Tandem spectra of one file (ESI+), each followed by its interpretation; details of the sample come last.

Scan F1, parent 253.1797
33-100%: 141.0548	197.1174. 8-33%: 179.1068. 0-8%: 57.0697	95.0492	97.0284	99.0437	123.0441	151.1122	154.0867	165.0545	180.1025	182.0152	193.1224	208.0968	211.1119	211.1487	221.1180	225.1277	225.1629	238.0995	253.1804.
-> Composition C15H25O3+; not identified further. Observed at 17.1 min.
Peak assignments: 97.0284 C5H5O2+; 123.0441 C7H7O2+; 141.0548 C7H9O3+; 179.1068 C11H15O2+; 197.1174 C11H17O3+; 253.1804 C15H25O3+ (precursor)

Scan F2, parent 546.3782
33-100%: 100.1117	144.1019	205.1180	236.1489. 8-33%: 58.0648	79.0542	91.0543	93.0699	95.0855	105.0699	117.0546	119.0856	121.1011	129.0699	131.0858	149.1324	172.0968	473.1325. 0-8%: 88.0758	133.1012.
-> Lipid: LDGTS 22:6 (C32H51NO6, [M+H]+). Double-bond position and branching are not determined. Observed at 17.2 min.
Peak assignments: 58.0648 C3H8N+; 79.0542 C6H7+; 88.0758 C4H10NO+; 91.0543 C7H7+; 93.0699 C7H9+; 95.0855 C7H11+; 100.1117 C6H14N+; 105.0699 C8H9+; 117.0546 C5H9O3+; 119.0856 C9H11+; 121.1011 C9H13+; 129.0699 C10H9+; 131.0858 C10H11+; 133.1012 C10H13+; 144.1019 C7H14NO2+; 149.1324 C11H17+; 172.0968 C8H14NO3+; 236.1489 C10H22NO5+

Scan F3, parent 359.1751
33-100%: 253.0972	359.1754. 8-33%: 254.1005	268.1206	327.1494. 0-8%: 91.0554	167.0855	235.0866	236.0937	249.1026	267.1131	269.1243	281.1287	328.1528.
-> Likely formula C23H22N2O2 ([M+H]+, ion C23H23N2O2+). Observed at 17.2 min.
Peak assignments: 235.0866 C15H11N2O+; 249.1026 C16H13N2O+; 253.0972 C15H13N2O2+; 268.1206 C16H16N2O2+•; 327.1494 C22H19N2O+; 359.1754 C23H23N2O2+ (precursor)

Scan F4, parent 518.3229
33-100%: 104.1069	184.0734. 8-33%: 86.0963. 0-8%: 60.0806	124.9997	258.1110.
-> Lipid: LPC 18:3 (C26H48NO7P, [M+H]+). The chain is known only by its carbons and double bonds. Observed at 17.2 min.
Peak assignments: 86.0963 C5H12N+; 104.1069 C5H14NO+; 124.9997 C2H6O4P+; 184.0734 C5H15NO4P+

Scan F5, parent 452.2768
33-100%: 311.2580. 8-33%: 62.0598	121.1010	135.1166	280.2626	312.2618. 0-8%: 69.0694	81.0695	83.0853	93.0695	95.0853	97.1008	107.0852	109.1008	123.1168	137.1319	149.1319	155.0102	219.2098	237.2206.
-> lysophosphatidylethanolamine; LPE 16:1; C21H42NO7P; [M+H]+. Observed at 17.2 min.
Peak assignments: 62.0598 C2H8NO+; 69.0694 C5H9+; 81.0695 C6H9+; 83.0853 C6H11+; 95.0853 C7H11+; 109.1008 C8H13+; 121.1010 C9H13+; 123.1168 C9H15+; 135.1166 C10H15+; 149.1319 C11H17+; 155.0102 C3H8O5P+; 219.2098 C16H27+; 237.2206 C16H29O+; 280.2626 C18H34NO+; 311.2580 C19H35O3+

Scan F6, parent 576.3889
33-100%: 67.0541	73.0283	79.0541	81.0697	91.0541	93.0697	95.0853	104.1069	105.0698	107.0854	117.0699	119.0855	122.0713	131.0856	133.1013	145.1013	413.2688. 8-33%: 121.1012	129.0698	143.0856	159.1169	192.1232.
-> Composition C33H54NO7+; not identified further. Observed at 17.3 min.
Peak assignments: 67.0541 C5H7+; 73.0283 C3H5O2+; 79.0541 C6H7+; 81.0697 C6H9+; 91.0541 C7H7+; 93.0697 C7H9+; 95.0853 C7H11+; 104.1069 C5H14NO+; 105.0698 C8H9+; 107.0854 C8H11+; 117.0699 C9H9+; 119.0855 C9H11+; 121.1012 C9H13+; 129.0698 C10H9+; 131.0856 C10H11+; 133.1013 C10H13+; 143.0856 C11H11+; 145.1013 C11H13+; 159.1169 C12H15+; 192.1232 C8H18NO4+; 413.2688 C26H37O4+

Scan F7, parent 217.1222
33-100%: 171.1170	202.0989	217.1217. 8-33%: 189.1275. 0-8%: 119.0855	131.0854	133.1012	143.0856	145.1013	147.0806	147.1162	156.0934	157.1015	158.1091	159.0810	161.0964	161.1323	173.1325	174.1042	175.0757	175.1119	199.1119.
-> Composition C14H17O2+; not identified further. Observed at 17.3 min.
Peak assignments: 119.0855 C9H11+; 131.0854 C10H11+; 143.0856 C11H11+; 145.1013 C11H13+; 147.0806 C10H11O+; 156.0934 C12H12+•; 157.1015 C12H13+; 171.1170 C13H15+; 173.1325 C13H17+; 175.1119 C12H15O+; 189.1275 C13H17O+; 199.1119 C14H15O+; 202.0989 C13H14O2+•; 217.1217 C14H17O2+ (precursor)

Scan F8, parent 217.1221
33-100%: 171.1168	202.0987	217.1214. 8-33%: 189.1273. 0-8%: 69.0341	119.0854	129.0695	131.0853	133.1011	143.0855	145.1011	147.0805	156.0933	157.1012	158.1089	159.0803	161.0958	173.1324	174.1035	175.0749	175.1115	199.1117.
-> Composition C14H17O2+; not identified further. Observed at 17.3 min.
Peak assignments: 119.0854 C9H11+; 131.0853 C10H11+; 143.0855 C11H11+; 145.1011 C11H13+; 147.0805 C10H11O+; 156.0933 C12H12+•; 157.1012 C12H13+; 171.1168 C13H15+; 173.1324 C13H17+; 175.1115 C12H15O+; 189.1273 C13H17O+; 199.1117 C14H15O+; 202.0987 C13H14O2+•; 217.1214 C14H17O2+ (precursor)

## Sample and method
Source given for the study: environmental samples
Mass spectrometer: Q Exactive
Study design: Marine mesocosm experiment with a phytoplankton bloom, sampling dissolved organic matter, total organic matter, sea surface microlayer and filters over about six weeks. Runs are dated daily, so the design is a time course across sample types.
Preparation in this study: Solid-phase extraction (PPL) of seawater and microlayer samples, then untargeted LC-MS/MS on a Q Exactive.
Sample metadata: extract: solid-phase extraction (PPL); material: total organic matter; setting: seaspray mesocosm
Dataset: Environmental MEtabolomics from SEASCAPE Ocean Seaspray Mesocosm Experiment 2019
